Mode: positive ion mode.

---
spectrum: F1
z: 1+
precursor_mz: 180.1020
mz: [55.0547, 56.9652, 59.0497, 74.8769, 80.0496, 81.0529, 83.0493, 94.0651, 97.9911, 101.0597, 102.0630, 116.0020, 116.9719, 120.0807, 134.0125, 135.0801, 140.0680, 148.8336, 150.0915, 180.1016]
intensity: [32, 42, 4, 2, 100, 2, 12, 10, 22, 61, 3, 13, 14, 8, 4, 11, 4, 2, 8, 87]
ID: Ion formula C10H14NO2+; adduct and structure open. It comes off at 140 s.
Peak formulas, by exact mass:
55.0547 C4H7+
80.0496 C5H6N+
83.0493 C5H7O+
94.0651 C6H8N+
101.0597 C5H9O2+
120.0807 C8H10N+
135.0801 C9H11O+
150.0915 C9H12NO+
180.1016 precursor
Possible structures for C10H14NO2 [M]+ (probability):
carboxybutylpyridinium, O=C(O)CCCC[n+]1ccccc1, p=29%
none of these, p=71%

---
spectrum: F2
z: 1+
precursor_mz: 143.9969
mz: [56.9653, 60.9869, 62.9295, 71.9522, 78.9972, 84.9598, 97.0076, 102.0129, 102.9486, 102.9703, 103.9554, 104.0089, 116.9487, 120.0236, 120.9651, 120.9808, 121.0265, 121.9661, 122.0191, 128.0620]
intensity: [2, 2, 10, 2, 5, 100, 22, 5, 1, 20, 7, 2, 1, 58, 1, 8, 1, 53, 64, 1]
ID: Not annotated. It comes off at 144 s.

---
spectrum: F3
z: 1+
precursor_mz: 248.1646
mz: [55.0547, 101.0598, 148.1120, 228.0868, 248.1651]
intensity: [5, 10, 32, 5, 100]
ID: Ion formula C15H22NO2+; adduct and structure open. It comes off at 145 s.
Peak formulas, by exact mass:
55.0547 C4H7+
101.0598 C5H9O2+
148.1120 C10H14N+
248.1651 precursor

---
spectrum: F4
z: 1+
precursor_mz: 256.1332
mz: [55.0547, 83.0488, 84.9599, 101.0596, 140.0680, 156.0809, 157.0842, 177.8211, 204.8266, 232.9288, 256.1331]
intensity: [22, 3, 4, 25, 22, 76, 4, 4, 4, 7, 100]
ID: Ion C16H18NO2+, likely [M]+ of C16H18NO2; structure open. Likely class: Pyridines and derivatives. It comes off at 147 s.
Peak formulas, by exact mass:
55.0547 C4H7+
83.0488 C5H7O+
101.0596 C5H9O2+
156.0809 C11H10N+
256.1331 precursor
Possible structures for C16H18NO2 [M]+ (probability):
O=C(O)CCCC[n+]1ccc(-c2ccccc2)cc1 (in silico), p=18%
O=C(O)CCCC[n+]1cccc(-c2ccccc2)c1 (in silico), p=3%
none of these, p=79%

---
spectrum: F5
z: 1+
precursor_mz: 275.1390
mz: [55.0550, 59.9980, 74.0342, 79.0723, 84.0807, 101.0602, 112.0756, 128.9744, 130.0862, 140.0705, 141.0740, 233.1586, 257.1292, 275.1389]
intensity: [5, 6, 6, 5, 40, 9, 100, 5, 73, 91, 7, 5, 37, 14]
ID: Ion C15H19N2O3+, likely [M+H]+ of C15H18N2O3; structure open. It comes off at 149 s.
Peak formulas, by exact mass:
55.0550 C4H7+
84.0807 C5H10N+
101.0602 C5H9O2+
112.0756 C6H10NO+
130.0862 C6H12NO2+
140.0705 C7H10NO2+
257.1292 C15H17N2O2+
275.1389 precursor
Possible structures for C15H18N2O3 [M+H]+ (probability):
O=C(O)CCCCNCC(=O)c1c[nH]c2ccccc12 (in silico), p=10%
none of these, p=90%

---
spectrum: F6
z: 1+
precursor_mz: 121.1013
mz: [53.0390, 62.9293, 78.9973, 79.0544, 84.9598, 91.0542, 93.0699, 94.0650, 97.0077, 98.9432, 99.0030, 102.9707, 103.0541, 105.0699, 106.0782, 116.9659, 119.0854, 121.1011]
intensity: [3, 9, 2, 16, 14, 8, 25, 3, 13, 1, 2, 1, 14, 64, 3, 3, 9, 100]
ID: Ion formula C9H13+; adduct and structure open. It comes off at 153 s.
Peak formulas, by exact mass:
53.0390 C4H5+
79.0544 C6H7+
91.0542 C7H7+
93.0699 C7H9+
105.0699 C8H9+
121.1011 precursor

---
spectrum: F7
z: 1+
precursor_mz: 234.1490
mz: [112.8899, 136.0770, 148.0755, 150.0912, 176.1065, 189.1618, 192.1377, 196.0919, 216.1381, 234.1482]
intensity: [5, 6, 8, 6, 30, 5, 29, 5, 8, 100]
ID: Ion formula probably C14H20NO2+. It comes off at 154 s.
Peak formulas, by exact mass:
148.0755 C9H10NO+
150.0912 C9H12NO+
176.1065 C11H14NO+
192.1377 C12H18NO+
216.1381 C14H18NO+
234.1482 precursor

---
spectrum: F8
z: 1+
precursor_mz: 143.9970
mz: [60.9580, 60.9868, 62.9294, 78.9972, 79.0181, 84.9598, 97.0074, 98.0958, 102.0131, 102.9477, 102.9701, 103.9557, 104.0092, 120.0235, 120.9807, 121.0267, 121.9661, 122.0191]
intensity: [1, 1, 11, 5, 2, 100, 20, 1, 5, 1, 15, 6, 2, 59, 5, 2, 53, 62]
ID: No annotation. It comes off at 155 s.

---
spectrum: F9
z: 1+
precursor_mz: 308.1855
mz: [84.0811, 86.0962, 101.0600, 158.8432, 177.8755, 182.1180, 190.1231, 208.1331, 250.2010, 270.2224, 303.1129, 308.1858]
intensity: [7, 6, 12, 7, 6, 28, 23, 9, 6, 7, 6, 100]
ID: Ion formula C17H26NO4+; adduct and structure open. It comes off at 155 s.
Peak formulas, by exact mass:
84.0811 C5H10N+
86.0962 C5H12N+
101.0600 C5H9O2+
182.1180 C10H16NO2+
190.1231 C12H16NO+
208.1331 C12H18NO2+
308.1858 precursor

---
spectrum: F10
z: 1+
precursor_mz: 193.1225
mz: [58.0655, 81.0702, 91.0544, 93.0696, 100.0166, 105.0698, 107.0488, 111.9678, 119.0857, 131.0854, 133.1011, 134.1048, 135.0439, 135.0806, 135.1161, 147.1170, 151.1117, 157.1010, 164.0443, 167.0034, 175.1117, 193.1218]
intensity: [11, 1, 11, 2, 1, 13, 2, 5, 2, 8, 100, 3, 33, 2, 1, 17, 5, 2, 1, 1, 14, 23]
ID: Ion formula C12H17O2+; adduct and structure open. It comes off at 155 s.
Peak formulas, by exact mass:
91.0544 C7H7+
105.0698 C8H9+
131.0854 C10H11+
133.1011 C10H13+
135.0439 C8H7O2+
147.1170 C11H15+
151.1117 C10H15O+
175.1117 C12H15O+
193.1218 precursor

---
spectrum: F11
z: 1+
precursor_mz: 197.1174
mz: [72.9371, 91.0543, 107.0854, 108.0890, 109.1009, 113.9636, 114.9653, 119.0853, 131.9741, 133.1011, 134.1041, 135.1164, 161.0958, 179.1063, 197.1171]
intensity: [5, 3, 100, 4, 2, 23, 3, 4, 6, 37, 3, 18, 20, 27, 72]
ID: C11H16O3, [M+H]+: Loliolide or an isomer (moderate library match). CC1(C)CC(O)CC2(C)OC(=O)C=C12. It comes off at 156 s.
Peak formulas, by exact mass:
91.0543 C7H7+
107.0854 C8H11+
109.1009 C8H13+
119.0853 C9H11+
133.1011 C10H13+
135.1164 C10H15+
161.0958 C11H13O+
179.1063 C11H15O2+
197.1171 precursor

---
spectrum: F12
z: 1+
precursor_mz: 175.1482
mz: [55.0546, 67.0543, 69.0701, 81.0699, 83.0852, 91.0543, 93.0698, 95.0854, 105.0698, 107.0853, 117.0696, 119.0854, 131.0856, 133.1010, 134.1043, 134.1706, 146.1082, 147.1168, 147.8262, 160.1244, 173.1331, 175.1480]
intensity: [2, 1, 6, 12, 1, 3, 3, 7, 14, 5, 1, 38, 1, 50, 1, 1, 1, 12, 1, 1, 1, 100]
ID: Ion formula C13H19+; adduct and structure open. It comes off at 157 s.
Peak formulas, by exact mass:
69.0701 C5H9+
81.0699 C6H9+
91.0543 C7H7+
93.0698 C7H9+
95.0854 C7H11+
105.0698 C8H9+
107.0853 C8H11+
119.0854 C9H11+
133.1010 C10H13+
147.1168 C11H15+
175.1480 precursor
Possible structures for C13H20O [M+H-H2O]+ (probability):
2,5,5-trimethyl-1,3,6,7-tetrahydronaphthalen-2-ol, CC1(O)CC=C2C(=CCCC2(C)C)C1, p=12%
CC1=CC2=CC(O)CC(C)(C)C2CC1 (in silico), p=3%
none of these, p=85%

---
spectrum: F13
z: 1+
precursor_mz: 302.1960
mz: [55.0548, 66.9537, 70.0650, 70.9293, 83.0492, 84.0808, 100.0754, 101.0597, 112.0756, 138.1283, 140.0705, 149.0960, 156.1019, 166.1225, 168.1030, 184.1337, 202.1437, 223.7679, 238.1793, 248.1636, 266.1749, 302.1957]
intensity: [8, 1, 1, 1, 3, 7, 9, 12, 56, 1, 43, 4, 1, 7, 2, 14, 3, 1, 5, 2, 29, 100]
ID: Ion C15H28NO5+, likely [M+H]+ of C15H27NO5; structure open. It comes off at 157 s.
Peak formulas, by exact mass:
55.0548 C4H7+
83.0492 C5H7O+
84.0808 C5H10N+
100.0754 C5H10NO+
101.0597 C5H9O2+
112.0756 C6H10NO+
140.0705 C7H10NO2+
149.0960 C10H13O+
166.1225 C10H16NO+
184.1337 C10H18NO2+
202.1437 C10H20NO3+
238.1793 C14H24NO2+
266.1749 C15H24NO3+
302.1957 precursor

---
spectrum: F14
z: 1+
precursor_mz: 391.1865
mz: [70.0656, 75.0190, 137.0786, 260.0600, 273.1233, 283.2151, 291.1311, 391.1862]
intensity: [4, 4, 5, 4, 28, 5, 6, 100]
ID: Not annotated. It comes off at 158 s.

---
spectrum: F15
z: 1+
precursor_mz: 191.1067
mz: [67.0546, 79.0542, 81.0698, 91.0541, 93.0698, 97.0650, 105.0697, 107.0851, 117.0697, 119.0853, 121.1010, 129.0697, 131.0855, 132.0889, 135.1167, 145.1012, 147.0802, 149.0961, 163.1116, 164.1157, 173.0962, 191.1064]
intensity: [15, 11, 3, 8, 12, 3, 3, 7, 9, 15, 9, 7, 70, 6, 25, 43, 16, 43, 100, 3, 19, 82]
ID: Ion formula C12H15O2+; adduct and structure open. It comes off at 159 s.
Peak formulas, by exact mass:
67.0546 C5H7+
79.0542 C6H7+
91.0541 C7H7+
93.0698 C7H9+
107.0851 C8H11+
117.0697 C9H9+
119.0853 C9H11+
121.1010 C9H13+
129.0697 C10H9+
131.0855 C10H11+
135.1167 C10H15+
145.1012 C11H13+
147.0802 C10H11O+
149.0961 C10H13O+
163.1116 C11H15O+
173.0962 C12H13O+
191.1064 precursor

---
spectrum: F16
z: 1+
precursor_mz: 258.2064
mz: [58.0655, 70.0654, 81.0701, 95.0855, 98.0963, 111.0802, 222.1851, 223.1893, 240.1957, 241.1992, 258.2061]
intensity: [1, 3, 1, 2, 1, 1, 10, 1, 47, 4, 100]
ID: Ion C14H28NO3+, likely [M+H]+ of C14H27NO3; structure open. It comes off at 159 s.
Peak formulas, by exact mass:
70.0654 C4H8N+
95.0855 C7H11+
222.1851 C14H24NO+
240.1957 C14H26NO2+
258.2061 precursor
Possible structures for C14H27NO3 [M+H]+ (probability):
CC1NC(CCCCCCCC(=O)O)CCC1O, p=21%
none of these, p=79%

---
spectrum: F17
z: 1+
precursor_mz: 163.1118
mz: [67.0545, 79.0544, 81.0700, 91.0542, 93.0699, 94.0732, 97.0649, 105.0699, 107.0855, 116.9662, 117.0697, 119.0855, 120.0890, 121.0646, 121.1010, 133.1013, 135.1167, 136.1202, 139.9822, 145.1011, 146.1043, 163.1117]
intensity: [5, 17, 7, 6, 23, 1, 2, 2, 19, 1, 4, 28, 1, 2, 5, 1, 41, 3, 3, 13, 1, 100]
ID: Ion formula C11H15O+; adduct and structure open. It comes off at 159 s.
Peak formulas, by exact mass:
67.0545 C5H7+
79.0544 C6H7+
81.0700 C6H9+
91.0542 C7H7+
93.0699 C7H9+
97.0649 C6H9O+
105.0699 C8H9+
107.0855 C8H11+
117.0697 C9H9+
119.0855 C9H11+
121.1010 C9H13+
135.1167 C10H15+
145.1011 C11H13+
163.1117 precursor

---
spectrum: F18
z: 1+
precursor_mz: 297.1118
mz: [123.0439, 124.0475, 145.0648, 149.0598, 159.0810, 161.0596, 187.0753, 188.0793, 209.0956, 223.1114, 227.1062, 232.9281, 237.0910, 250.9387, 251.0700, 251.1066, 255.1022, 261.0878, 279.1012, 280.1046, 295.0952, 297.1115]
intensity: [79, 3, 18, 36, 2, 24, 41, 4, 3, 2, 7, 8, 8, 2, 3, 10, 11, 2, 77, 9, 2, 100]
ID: Ion formula C18H17O4+; adduct and structure open. It comes off at 160 s.
Peak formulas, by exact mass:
123.0439 C7H7O2+
145.0648 C10H9O+
149.0598 C9H9O2+
161.0596 C10H9O2+
187.0753 C12H11O2+
209.0956 C15H13O+
227.1062 C15H15O2+
237.0910 C16H13O2+
251.1066 C17H15O2+
255.1022 C16H15O3+
279.1012 C18H15O3+
297.1115 precursor

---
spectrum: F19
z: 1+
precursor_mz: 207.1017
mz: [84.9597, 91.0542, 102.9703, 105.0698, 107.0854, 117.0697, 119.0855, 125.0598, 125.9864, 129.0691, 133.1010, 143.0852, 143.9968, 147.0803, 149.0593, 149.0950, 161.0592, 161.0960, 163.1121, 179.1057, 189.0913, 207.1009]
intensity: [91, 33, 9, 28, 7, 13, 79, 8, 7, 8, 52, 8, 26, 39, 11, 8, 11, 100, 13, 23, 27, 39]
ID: Ion formula C12H15O3+; adduct and structure open. It comes off at 164 s.
Peak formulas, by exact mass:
91.0542 C7H7+
105.0698 C8H9+
107.0854 C8H11+
117.0697 C9H9+
119.0855 C9H11+
125.0598 C7H9O2+
129.0691 C10H9+
133.1010 C10H13+
143.0852 C11H11+
147.0803 C10H11O+
149.0593 C9H9O2+
161.0592 C10H9O2+
161.0960 C11H13O+
163.1121 C11H15O+
179.1057 C11H15O2+
189.0913 C12H13O2+
207.1009 precursor
Possible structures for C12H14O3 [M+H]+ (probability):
4-methyl-2-oxatricyclo[6.3.1.04,12]dodec-7-ene-3,9-dione, CC12CCC=C3C(=O)CCC(OC1=O)C32, p=8%
3a,4,5,6,9,10-hexahydro-1H-benzo[d][1]benzofuran-2,8-dione, O=C1C=C2CCCC3OC(=O)CC23CC1, p=8%
CC12CCC(=O)C1C1(C=CC(=O)O1)CC2, p=6%
none of these, p=78%

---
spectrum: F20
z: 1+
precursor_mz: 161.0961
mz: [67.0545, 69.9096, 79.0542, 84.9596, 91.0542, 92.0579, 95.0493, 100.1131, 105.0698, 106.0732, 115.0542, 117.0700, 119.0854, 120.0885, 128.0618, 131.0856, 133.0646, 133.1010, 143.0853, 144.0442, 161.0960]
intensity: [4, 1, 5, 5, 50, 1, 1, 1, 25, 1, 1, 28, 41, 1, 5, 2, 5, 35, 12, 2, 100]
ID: Ion formula C11H13O+; adduct and structure open. It comes off at 164 s.
Peak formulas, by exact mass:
67.0545 C5H7+
79.0542 C6H7+
91.0542 C7H7+
105.0698 C8H9+
117.0700 C9H9+
119.0854 C9H11+
128.0618 C10H8+•
131.0856 C10H11+
133.0646 C9H9O+
133.1010 C10H13+
143.0853 C11H11+
161.0960 precursor

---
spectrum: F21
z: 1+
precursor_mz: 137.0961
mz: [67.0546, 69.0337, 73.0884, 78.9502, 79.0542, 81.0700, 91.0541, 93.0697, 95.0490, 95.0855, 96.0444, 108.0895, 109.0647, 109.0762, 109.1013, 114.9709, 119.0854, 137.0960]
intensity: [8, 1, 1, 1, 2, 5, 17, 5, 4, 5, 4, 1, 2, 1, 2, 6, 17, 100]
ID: Ion formula C9H13O+; adduct and structure open. It comes off at 164 s.
Peak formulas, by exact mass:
67.0546 C5H7+
69.0337 C4H5O+
79.0542 C6H7+
81.0700 C6H9+
91.0541 C7H7+
93.0697 C7H9+
95.0490 C6H7O+
95.0855 C7H11+
109.0647 C7H9O+
109.1013 C8H13+
119.0854 C9H11+
137.0960 precursor

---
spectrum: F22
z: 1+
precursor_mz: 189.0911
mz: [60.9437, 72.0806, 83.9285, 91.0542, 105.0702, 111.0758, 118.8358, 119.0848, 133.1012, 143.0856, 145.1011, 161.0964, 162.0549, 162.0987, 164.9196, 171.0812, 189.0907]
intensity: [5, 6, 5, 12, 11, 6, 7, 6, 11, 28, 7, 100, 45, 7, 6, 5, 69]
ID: Ion formula C12H13O2+; adduct and structure open. It comes off at 165 s.
Peak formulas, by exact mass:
91.0542 C7H7+
105.0702 C8H9+
119.0848 C9H11+
133.1012 C10H13+
143.0856 C11H11+
145.1011 C11H13+
161.0964 C11H13O+
171.0812 C12H11O+
189.0907 precursor
Possible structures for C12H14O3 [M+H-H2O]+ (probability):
7-(5-oxocyclopenten-1-yl)hept-5-ynoic acid, O=C(O)CCCC#CCC1=CCCC1=O, p=7%
9-butylidene-8,10-dioxatricyclo[4.3.1.01,6]dec-4-en-7-one, CCCC=C1OC(=O)C23C=CCCC12O3, p=3%
none of these, p=90%

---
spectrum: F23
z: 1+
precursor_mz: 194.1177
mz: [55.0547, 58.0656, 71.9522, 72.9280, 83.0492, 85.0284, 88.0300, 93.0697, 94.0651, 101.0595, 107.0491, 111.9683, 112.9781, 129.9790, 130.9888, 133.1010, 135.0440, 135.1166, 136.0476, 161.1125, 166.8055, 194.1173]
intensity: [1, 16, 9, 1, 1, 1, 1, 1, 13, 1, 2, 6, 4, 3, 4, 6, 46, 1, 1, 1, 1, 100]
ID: Ion formula C11H16NO2+; adduct and structure open. It comes off at 166 s.
Peak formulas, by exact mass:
58.0656 C3H8N+
94.0651 C6H8N+
107.0491 C7H7O+
133.1010 C10H13+
135.0440 C8H7O2+
194.1173 precursor
Possible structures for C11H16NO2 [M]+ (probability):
(4-carboxyphenyl)methyl-trimethylazanium, C[N+](C)(C)Cc1ccc(C(=O)O)cc1, p=18%
(3-carboxyphenyl)methyl-trimethylazanium, C[N+](C)(C)Cc1cccc(C(=O)O)c1, p=4%
none of these, p=78%

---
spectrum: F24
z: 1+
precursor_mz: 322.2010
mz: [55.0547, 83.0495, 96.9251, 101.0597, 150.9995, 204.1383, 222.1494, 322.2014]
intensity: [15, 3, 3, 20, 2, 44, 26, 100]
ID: Ion formula C18H28NO4+; adduct and structure open. It comes off at 169 s.
Peak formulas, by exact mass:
55.0547 C4H7+
83.0495 C5H7O+
101.0597 C5H9O2+
204.1383 C13H18NO+
222.1494 C13H20NO2+
322.2014 precursor

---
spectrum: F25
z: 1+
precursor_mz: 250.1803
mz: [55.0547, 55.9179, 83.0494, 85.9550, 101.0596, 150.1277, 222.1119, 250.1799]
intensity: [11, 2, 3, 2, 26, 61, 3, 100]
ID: Ion formula C15H24NO2+; adduct and structure open. It comes off at 173 s.
Peak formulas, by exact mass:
55.0547 C4H7+
83.0494 C5H7O+
101.0596 C5H9O2+
150.1277 C10H16N+
250.1799 precursor

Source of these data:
Source: Rattus
Instrument: Q Exactive
Preparation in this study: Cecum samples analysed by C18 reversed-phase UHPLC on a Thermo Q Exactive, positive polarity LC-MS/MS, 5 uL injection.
Material: cecum
Method: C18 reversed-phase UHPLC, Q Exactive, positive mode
Project: SEED - Rat Cecum
Keywords: SEED, CMI, rat, cecum
